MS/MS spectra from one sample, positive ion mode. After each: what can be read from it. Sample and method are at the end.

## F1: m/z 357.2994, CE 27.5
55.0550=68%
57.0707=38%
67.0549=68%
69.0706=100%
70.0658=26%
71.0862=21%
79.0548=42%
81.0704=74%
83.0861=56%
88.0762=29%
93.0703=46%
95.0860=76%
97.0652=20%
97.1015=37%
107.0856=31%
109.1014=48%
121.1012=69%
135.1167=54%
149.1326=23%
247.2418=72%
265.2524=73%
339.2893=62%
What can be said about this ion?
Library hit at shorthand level: MG 18:1 | C21H40O4 | [M+H]+. (monoacylglycerol).
Assigned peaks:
- 339.2893 C21H39O3+ (H2O lost)
- 265.2524 C18H33O+ (C3H8O3 lost)
- 247.2418 C18H31+
- 149.1326 C11H17+
- 135.1167 C10H15+
- 121.1012 C9H13+
- 109.1014 C8H13+
- 107.0856 C8H11+
- 97.1015 C7H13+
- 97.0652 C6H9O+
- 95.0860 C7H11+
- 93.0703 C7H9+
- 83.0861 C6H11+
- 81.0704 C6H9+
- 79.0548 C6H7+
- 71.0862 C5H11+
- 69.0706 C5H9+
- 67.0549 C5H7+
- 57.0707 C4H9+
- 55.0550 C4H7+

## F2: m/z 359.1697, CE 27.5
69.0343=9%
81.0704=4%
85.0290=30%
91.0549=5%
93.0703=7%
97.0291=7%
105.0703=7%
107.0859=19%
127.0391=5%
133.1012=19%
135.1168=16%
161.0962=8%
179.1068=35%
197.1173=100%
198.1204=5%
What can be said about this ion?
C17H27O8+; most likely C17H26O8 as [M+H]+. No structure assigned.
Assigned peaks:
- 197.1173 C11H17O3+
- 179.1068 C11H15O2+
- 161.0962 C11H13O+
- 135.1168 C10H15+
- 133.1012 C10H13+
- 127.0391 C6H7O3+
- 107.0859 C8H11+
- 105.0703 C8H9+
- 97.0291 C5H5O2+
- 93.0703 C7H9+
- 91.0549 C7H7+
- 85.0290 C4H5O2+
- 81.0704 C6H9+
- 69.0343 C4H5O+
Chance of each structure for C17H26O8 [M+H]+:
- CC1(C)CC(OC2OC(CO)C(O)C(O)C2O)CC2(C)OC(=O)C=C12 0.38
- something else 0.62

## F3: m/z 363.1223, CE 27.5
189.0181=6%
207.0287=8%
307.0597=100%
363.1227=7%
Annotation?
Best ion formula, uncertain: C22H19O5+.
Assigned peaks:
- 363.1227 C22H19O5+ (precursor)
- 307.0597 C18H11O5+ (C4H8 lost)
- 207.0287 C10H7O5+

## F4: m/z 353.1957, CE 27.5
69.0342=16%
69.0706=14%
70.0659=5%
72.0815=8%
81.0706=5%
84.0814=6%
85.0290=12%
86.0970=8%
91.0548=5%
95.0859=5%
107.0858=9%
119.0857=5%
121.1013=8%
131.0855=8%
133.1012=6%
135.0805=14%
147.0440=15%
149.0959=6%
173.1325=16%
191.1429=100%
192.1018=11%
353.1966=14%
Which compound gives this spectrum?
The ion is C19H29O6+.
Assigned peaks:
- 353.1966 C19H29O6+ (precursor)
- 191.1429 C13H19O+
- 173.1325 C13H17+
- 149.0959 C10H13O+
- 147.0440 C9H7O2+
- 135.0805 C9H11O+
- 133.1012 C10H13+
- 131.0855 C10H11+
- 121.1013 C9H13+
- 119.0857 C9H11+
- 107.0858 C8H11+
- 95.0859 C7H11+
- 91.0548 C7H7+
- 85.0290 C4H5O2+
- 81.0706 C6H9+
- 69.0706 C5H9+
- 69.0342 C4H5O+

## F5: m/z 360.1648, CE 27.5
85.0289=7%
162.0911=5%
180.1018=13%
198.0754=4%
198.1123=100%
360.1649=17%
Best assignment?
C16H26NO8+; most likely C16H25NO8 as [M+H]+. No structure assigned.
Assigned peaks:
- 360.1649 C16H26NO8+ (precursor)
- 198.1123 C10H16NO3+
- 198.0754 C9H12NO4+
- 180.1018 C10H14NO2+
- 162.0911 C10H12NO+
- 85.0289 C4H5O2+

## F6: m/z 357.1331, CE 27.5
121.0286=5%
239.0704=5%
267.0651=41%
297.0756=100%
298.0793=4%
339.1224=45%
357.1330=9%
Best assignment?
The ion is C20H21O6+.
Assigned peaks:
- 357.1330 C20H21O6+ (precursor)
- 339.1224 C20H19O5+ (H2O lost)
- 297.0756 C17H13O5+ (C3H8O lost)
- 267.0651 C16H11O4+ (C4H10O2 lost)
- 239.0704 C15H11O3+
- 121.0286 C7H5O2+

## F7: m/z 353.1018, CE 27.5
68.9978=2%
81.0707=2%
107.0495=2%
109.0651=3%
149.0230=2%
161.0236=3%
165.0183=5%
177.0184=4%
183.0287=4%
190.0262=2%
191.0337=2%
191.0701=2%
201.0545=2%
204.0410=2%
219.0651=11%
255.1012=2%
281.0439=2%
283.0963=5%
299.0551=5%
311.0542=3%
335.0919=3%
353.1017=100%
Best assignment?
C20H16O6, [M+H]+: 7-(2,4-dihydroxyphenyl)-5-hydroxy-2,2-dimethylpyrano[3,2-g]chromen-6-one or an isomer (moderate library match). CC1(C)C=Cc2c(cc3occ(-c4ccc(O)cc4O)c(=O)c3c2O)O1. (Isoflavonoids).
Assigned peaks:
- 353.1017 C20H17O6+ (precursor)
- 335.0919 C20H15O5+ (H2O lost)
- 311.0542 C17H11O6+ (C3H6 lost)
- 299.0551 C16H11O6+ (C4H6 lost)
- 283.0963 C17H15O4+ (C3H2O2 lost)
- 281.0439 C16H9O5+ (C4H8O lost)
- 255.1012 C16H15O3+ (C4H2O3 lost)
- 219.0651 C12H11O4+
- 204.0410 C11H8O4+•
- 201.0545 C12H9O3+
- 190.0262 C10H6O4+•
- 183.0287 C8H7O5+
- 177.0184 C9H5O4+
- 165.0183 C8H5O4+
- 161.0236 C9H5O3+
- 109.0651 C7H9O+

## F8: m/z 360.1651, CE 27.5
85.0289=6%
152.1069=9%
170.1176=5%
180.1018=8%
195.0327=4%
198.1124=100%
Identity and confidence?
C16H26NO8+; most likely C16H25NO8 as [M+H]+. No structure assigned.
Assigned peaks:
- 198.1124 C10H16NO3+
- 180.1018 C10H14NO2+
- 170.1176 C9H16NO2+
- 152.1069 C9H14NO+
- 85.0289 C4H5O2+

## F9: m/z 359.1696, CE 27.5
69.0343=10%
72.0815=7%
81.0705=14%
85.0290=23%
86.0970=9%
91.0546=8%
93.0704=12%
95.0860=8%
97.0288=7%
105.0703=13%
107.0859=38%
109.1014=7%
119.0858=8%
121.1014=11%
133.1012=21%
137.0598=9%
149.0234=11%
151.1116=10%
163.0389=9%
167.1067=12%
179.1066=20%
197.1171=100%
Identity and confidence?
C17H27O8+; most likely C17H26O8 as [M+H]+. No structure assigned.
Assigned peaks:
- 197.1171 C11H17O3+
- 179.1066 C11H15O2+
- 167.1067 C10H15O2+
- 163.0389 C9H7O3+
- 151.1116 C10H15O+
- 149.0234 C8H5O3+
- 137.0598 C8H9O2+
- 133.1012 C10H13+
- 121.1014 C9H13+
- 119.0858 C9H11+
- 109.1014 C8H13+
- 107.0859 C8H11+
- 105.0703 C8H9+
- 97.0288 C5H5O2+
- 95.0860 C7H11+
- 93.0704 C7H9+
- 91.0546 C7H7+
- 85.0290 C4H5O2+
- 81.0705 C6H9+
- 69.0343 C4H5O+

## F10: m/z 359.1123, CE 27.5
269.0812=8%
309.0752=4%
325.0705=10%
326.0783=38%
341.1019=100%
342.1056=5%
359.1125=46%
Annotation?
C19H19O7+; most likely C19H18O7 as [M+H]+. No structure assigned.
Assigned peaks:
- 359.1125 C19H19O7+ (precursor)
- 341.1019 C19H17O6+ (H2O lost)
- 326.0783 C18H14O6+•
- 325.0705 C18H13O6+ (CH6O lost)
- 309.0752 C18H13O5+ (CH6O2 lost)
- 269.0812 C16H13O4+ (C3H6O3 lost)

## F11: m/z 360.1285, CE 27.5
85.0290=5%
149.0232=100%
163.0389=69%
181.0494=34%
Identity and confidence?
C15H22NO9+; most likely C15H18O9 as [M+NH4]+. No structure assigned. Class: Organooxygen compounds.
Assigned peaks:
- 181.0494 C9H9O4+
- 163.0389 C9H7O3+
- 149.0232 C8H5O3+
- 85.0290 C4H5O2+
Chance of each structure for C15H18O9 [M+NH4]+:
- COC(=O)c1ccccc1C(=O)OC1OC(CO)C(O)C(O)C1O (in silico) 0.15
- something else 0.85

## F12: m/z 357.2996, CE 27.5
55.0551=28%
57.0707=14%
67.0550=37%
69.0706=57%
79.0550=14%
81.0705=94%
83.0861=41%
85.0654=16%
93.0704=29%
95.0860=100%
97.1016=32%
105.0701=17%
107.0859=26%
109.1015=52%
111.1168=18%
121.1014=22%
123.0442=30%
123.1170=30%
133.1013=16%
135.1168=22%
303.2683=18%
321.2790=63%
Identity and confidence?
[M+H]+ of C21H40O4. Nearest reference: MG 18:1; the fit is partial. Class: monoacylglycerol. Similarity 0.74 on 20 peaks.
Assigned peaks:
- 135.1168 C10H15+
- 123.1170 C9H15+
- 121.1014 C9H13+
- 111.1168 C8H15+
- 109.1015 C8H13+
- 107.0859 C8H11+
- 97.1016 C7H13+
- 95.0860 C7H11+
- 93.0704 C7H9+
- 83.0861 C6H11+
- 81.0705 C6H9+
- 79.0550 C6H7+
- 69.0706 C5H9+
- 67.0550 C5H7+
- 57.0707 C4H9+
- 55.0551 C4H7+

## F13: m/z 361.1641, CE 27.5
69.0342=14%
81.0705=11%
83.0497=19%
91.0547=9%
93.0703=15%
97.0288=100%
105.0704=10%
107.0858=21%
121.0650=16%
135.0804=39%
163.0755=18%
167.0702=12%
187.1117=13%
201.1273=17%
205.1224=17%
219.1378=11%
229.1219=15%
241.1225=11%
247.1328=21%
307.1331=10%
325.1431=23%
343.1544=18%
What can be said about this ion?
C20H25O6+; most likely C20H24O6 as [M+H]+. No structure assigned.
Assigned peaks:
- 343.1544 C20H23O5+ (H2O lost)
- 325.1431 C20H21O4+ (2 H2O lost)
- 307.1331 C20H19O3+ (3 H2O lost)
- 247.1328 C15H19O3+
- 241.1225 C16H17O2+
- 229.1219 C15H17O2+
- 219.1378 C14H19O2+
- 205.1224 C13H17O2+
- 201.1273 C14H17O+
- 187.1117 C13H15O+
- 167.0702 C9H11O3+
- 163.0755 C10H11O2+
- 135.0804 C9H11O+
- 121.0650 C8H9O+
- 107.0858 C8H11+
- 105.0704 C8H9+
- 97.0288 C5H5O2+
- 93.0703 C7H9+
- 91.0547 C7H7+
- 83.0497 C5H7O+
- 81.0705 C6H9+
- 69.0342 C4H5O+
Chance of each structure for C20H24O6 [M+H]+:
- CC1=CC(OC=C2C(=O)OC3C2CC=C2CCCC(C)(C)C23O)OC1=O 0.07
- C=C(C)C1(C=CC(=COC2C=C(C)C(=O)O2)C(=O)OC)C(=O)CC1(C)C 0.04
- COC(=O)C(C=CC1=C(C)CC(=O)CC1(C)C)=COC1C=C(C)C(=O)O1 0.04
- something else 0.85

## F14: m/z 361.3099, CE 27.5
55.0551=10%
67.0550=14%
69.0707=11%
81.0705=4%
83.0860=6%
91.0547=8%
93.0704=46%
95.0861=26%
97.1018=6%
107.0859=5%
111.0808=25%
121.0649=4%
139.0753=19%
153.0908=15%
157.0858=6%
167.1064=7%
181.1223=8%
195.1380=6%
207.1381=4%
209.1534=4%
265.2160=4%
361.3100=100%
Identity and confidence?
The ion is C24H41O2+.
Assigned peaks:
- 361.3100 C24H41O2+ (precursor)
- 265.2160 C17H29O2+ (C7H12 lost)
- 209.1534 C13H21O2+
- 207.1381 C13H19O2+
- 195.1380 C12H19O2+
- 181.1223 C11H17O2+
- 167.1064 C10H15O2+
- 153.0908 C9H13O2+
- 139.0753 C8H11O2+
- 121.0649 C8H9O+
- 111.0808 C7H11O+
- 107.0859 C8H11+
- 97.1018 C7H13+
- 95.0861 C7H11+
- 93.0704 C7H9+
- 91.0547 C7H7+
- 83.0860 C6H11+
- 81.0705 C6H9+
- 69.0707 C5H9+
- 67.0550 C5H7+
- 55.0551 C4H7+

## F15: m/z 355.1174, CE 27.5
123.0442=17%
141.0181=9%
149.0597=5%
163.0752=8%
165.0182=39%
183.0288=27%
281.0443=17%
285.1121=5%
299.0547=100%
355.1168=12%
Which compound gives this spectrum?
Level 3: related to the [M+H]+ ion of Wighteone, CC(C)=CCc1c(O)cc2occ(-c3ccc(O)cc3)c(=O)c2c1O, with +O (+15.9949 Da). Formula C20H18O6, [M+H]+. The formula is firmer than the structure. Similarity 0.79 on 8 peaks.
Assigned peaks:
- 355.1168 C20H19O6+ (precursor)
- 299.0547 C16H11O6+ (C4H8 lost)
- 281.0443 C16H9O5+ (C4H10O lost)
- 183.0288 C8H7O5+
- 165.0182 C8H5O4+
- 141.0181 C6H5O4+

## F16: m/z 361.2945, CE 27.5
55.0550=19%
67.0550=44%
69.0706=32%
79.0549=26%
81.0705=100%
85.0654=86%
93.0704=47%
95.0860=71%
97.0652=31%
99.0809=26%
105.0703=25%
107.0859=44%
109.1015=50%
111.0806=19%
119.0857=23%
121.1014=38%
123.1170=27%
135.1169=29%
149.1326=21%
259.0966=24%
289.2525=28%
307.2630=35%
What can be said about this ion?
C20H41O5+; most likely C20H40O5 as [M+H]+. No structure assigned. Class: Prenol lipids.
Assigned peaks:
- 307.2630 C20H35O2+ (3 H2O lost)
- 289.2525 C20H33O+ (H8O4 lost)
- 149.1326 C11H17+
- 135.1169 C10H15+
- 123.1170 C9H15+
- 121.1014 C9H13+
- 119.0857 C9H11+
- 111.0806 C7H11O+
- 109.1015 C8H13+
- 107.0859 C8H11+
- 105.0703 C8H9+
- 99.0809 C6H11O+
- 97.0652 C6H9O+
- 95.0860 C7H11+
- 93.0704 C7H9+
- 85.0654 C5H9O+
- 81.0705 C6H9+
- 79.0549 C6H7+
- 69.0706 C5H9+
- 67.0550 C5H7+
- 55.0550 C4H7+

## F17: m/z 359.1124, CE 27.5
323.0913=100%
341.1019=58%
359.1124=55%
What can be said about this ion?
The ion is C19H19O7+.
Assigned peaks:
- 359.1124 C19H19O7+ (precursor)
- 341.1019 C19H17O6+ (H2O lost)
- 323.0913 C19H15O5+ (2 H2O lost)

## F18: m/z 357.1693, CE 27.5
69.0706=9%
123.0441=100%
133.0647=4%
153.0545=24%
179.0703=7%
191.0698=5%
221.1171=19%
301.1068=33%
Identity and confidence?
C21H25O5+; most likely C21H24O5 as [M+H]+. No structure assigned. Class: Isoflavonoids.
Assigned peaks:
- 301.1068 C17H17O5+ (C4H8 lost)
- 221.1171 C13H17O3+
- 191.0698 C11H11O3+
- 179.0703 C10H11O3+
- 153.0545 C8H9O3+
- 133.0647 C9H9O+
- 123.0441 C7H7O2+
- 69.0706 C5H9+
Chance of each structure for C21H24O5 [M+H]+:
- Glyasperin C, COc1c(CC=C(C)C)c(O)cc2c1CC(c1ccc(O)cc1O)CO2 0.44
- C=CC(C)(C)c1cc(C2COc3cc(O)ccc3C2)c(O)c(O)c1OC 0.04
- something else 0.52

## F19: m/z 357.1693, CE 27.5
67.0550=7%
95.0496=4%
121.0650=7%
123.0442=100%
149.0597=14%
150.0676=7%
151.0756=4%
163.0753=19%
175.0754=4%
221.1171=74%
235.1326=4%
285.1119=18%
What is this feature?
The ion is C21H25O5+.
Assigned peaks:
- 285.1119 C17H17O4+ (C4H8O lost)
- 235.1326 C14H19O3+
- 221.1171 C13H17O3+
- 175.0754 C11H11O2+
- 163.0753 C10H11O2+
- 151.0756 C9H11O2+
- 149.0597 C9H9O2+
- 123.0442 C7H7O2+
- 121.0650 C8H9O+
- 95.0496 C6H7O+
- 67.0550 C5H7+

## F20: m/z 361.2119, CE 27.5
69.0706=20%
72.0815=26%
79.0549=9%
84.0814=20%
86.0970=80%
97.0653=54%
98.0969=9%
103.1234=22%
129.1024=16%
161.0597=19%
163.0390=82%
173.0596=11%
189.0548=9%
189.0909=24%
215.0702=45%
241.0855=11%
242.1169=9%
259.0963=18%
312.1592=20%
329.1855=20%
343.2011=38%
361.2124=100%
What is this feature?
C20H29N2O4+; most likely C20H28N2O4 as [M+H]+. No structure assigned.
Assigned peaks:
- 361.2124 C20H29N2O4+ (precursor)
- 343.2011 C20H27N2O3+ (H2O lost)
- 329.1855 C19H25N2O3+ (CH4O lost)
- 312.1592 C19H22NO3+ (CH7NO lost)
- 259.0963 C15H15O4+
- 242.1169 C15H16NO2+
- 215.0702 C13H11O3+
- 189.0909 C12H13O2+
- 189.0548 C11H9O3+
- 173.0596 C11H9O2+
- 163.0390 C9H7O3+
- 161.0597 C10H9O2+
- 129.1024 C6H13N2O+
- 103.1234 C5H15N2+
- 98.0969 C6H12N+
- 97.0653 C6H9O+
- 86.0970 C5H12N+
- 84.0814 C5H10N+
- 79.0549 C6H7+
- 72.0815 C4H10N+
- 69.0706 C5H9+

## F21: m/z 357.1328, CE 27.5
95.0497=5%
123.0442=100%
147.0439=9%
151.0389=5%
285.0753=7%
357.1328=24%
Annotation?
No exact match. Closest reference: Melilitocarpan B, COc1ccc2c(c1O)OCC1c3ccc(O)cc3OC21 ([M+H]+ 287.0914), shifted by +70.0419 (+C4H6O). Ion C20H21O6+, neutral C20H20O6. Treat the relationship as a lead only.
Assigned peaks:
- 357.1328 C20H21O6+ (precursor)
- 147.0439 C9H7O2+
- 123.0442 C7H7O2+
- 95.0497 C6H7O+

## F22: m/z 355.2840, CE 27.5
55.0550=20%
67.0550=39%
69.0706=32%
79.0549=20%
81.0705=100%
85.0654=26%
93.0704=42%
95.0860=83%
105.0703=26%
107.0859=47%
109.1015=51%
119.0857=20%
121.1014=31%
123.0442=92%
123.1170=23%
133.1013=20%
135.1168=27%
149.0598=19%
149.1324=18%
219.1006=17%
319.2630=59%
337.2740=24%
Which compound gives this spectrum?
The ion is C21H39O4+.
Assigned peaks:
- 337.2740 C21H37O3+ (H2O lost)
- 319.2630 C21H35O2+ (2 H2O lost)
- 149.1324 C11H17+
- 149.0598 C9H9O2+
- 135.1168 C10H15+
- 133.1013 C10H13+
- 123.1170 C9H15+
- 123.0442 C7H7O2+
- 121.1014 C9H13+
- 119.0857 C9H11+
- 109.1015 C8H13+
- 107.0859 C8H11+
- 105.0703 C8H9+
- 95.0860 C7H11+
- 93.0704 C7H9+
- 85.0654 C5H9O+
- 81.0705 C6H9+
- 79.0549 C6H7+
- 69.0706 C5H9+
- 67.0550 C5H7+
- 55.0550 C4H7+

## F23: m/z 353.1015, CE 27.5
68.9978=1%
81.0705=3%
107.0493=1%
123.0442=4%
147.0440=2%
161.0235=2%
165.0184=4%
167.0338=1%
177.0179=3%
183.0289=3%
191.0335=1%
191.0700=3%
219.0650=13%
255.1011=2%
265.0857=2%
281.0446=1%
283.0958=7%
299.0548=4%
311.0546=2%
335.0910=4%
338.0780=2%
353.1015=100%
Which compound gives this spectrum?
Formula C20H16O6, ion [M+H]+. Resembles 7-(2,4-dihydroxyphenyl)-5-hydroxy-2,2-dimethylpyrano[3,2-g]chromen-6-one (CC1(C)C=Cc2c(cc3occ(-c4ccc(O)cc4O)c(=O)c3c2O)O1) but not peak for peak; possibly an isomer. Belongs to Phenylpropanoids and polyketides > Isoflavonoids.
Assigned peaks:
- 353.1015 C20H17O6+ (precursor)
- 338.0780 C19H14O6+•
- 335.0910 C20H15O5+ (H2O lost)
- 311.0546 C17H11O6+ (C3H6 lost)
- 299.0548 C16H11O6+ (C4H6 lost)
- 283.0958 C17H15O4+ (C3H2O2 lost)
- 281.0446 C16H9O5+ (C4H8O lost)
- 265.0857 C17H13O3+ (C3H4O3 lost)
- 255.1011 C16H15O3+ (C4H2O3 lost)
- 219.0650 C12H11O4+
- 183.0289 C8H7O5+
- 177.0179 C9H5O4+
- 165.0184 C8H5O4+
- 161.0235 C9H5O3+

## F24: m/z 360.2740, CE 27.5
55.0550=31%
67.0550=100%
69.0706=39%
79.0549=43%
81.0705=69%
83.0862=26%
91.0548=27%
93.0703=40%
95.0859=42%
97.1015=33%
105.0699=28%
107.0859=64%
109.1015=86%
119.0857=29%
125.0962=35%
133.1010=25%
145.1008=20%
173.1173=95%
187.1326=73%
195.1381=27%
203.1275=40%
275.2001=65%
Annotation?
C19H38NO5+; most likely C19H34O5 as [M+NH4]+. No structure assigned. Class: Fatty Acyls.
Assigned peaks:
- 275.2001 C18H27O2+ (CH11NO3 lost)
- 203.1275 C10H19O4+
- 195.1381 C12H19O2+
- 187.1326 C10H19O3+
- 173.1173 C9H17O3+
- 145.1008 C11H13+
- 133.1010 C10H13+
- 125.0962 C8H13O+
- 119.0857 C9H11+
- 109.1015 C8H13+
- 107.0859 C8H11+
- 105.0699 C8H9+
- 97.1015 C7H13+
- 95.0859 C7H11+
- 93.0703 C7H9+
- 91.0548 C7H7+
- 83.0862 C6H11+
- 81.0705 C6H9+
- 79.0549 C6H7+
- 69.0706 C5H9+
- 67.0550 C5H7+
- 55.0550 C4H7+

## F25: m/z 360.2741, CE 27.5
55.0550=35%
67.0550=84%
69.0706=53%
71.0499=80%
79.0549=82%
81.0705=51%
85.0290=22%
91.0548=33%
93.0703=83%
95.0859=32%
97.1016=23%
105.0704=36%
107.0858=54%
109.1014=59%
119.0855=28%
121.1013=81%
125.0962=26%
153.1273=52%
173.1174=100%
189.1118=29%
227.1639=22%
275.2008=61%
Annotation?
C19H38NO5+; most likely C19H34O5 as [M+NH4]+. No structure assigned. Class: Fatty Acyls.
Assigned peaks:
- 275.2008 C18H27O2+ (CH11NO3 lost)
- 227.1639 C13H23O3+
- 189.1118 C9H17O4+
- 173.1174 C9H17O3+
- 153.1273 C10H17O+
- 125.0962 C8H13O+
- 121.1013 C9H13+
- 119.0855 C9H11+
- 109.1014 C8H13+
- 107.0858 C8H11+
- 105.0704 C8H9+
- 97.1016 C7H13+
- 95.0859 C7H11+
- 93.0703 C7H9+
- 91.0548 C7H7+
- 85.0290 C4H5O2+
- 81.0705 C6H9+
- 79.0549 C6H7+
- 71.0499 C4H7O+
- 69.0706 C5H9+
- 67.0550 C5H7+
- 55.0550 C4H7+

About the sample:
Source given for the study: Ormosia hosiei
Mass spectrometer: Q Exactive
Study: Reference metabolome of Ormosia hosiei, several tissues, redundant spectra removed
